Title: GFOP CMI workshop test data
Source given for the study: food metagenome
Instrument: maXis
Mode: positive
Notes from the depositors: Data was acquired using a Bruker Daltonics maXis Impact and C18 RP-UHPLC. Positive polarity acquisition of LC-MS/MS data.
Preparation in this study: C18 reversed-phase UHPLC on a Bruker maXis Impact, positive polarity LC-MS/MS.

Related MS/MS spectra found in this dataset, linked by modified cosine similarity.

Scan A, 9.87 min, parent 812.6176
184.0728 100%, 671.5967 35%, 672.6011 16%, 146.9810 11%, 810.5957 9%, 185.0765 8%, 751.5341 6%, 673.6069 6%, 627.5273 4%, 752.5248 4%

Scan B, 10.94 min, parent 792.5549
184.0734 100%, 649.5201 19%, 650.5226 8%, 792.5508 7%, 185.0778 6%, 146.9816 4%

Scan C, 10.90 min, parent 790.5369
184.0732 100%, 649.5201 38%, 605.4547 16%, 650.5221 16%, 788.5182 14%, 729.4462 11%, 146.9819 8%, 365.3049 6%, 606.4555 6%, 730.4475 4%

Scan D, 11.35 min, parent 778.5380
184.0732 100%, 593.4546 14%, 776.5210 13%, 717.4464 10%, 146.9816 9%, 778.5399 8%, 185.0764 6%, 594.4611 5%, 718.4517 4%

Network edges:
D to A: +34.0796, +C2H10
D to C: +11.9990, +C
C to B: +2.0180, +H2

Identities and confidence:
D: Likely formula C44H76NO8P ([M+H]+, ion C44H77NO8P+). Likely class: Glycerophospholipids.
A: The ion is C46H87NO8P+. Likely class: Glycerophospholipids.
C: The ion is C45H77NO8P+. Likely class: Glycerophospholipids.
B: Ion formula probably C45H79NO8P+.
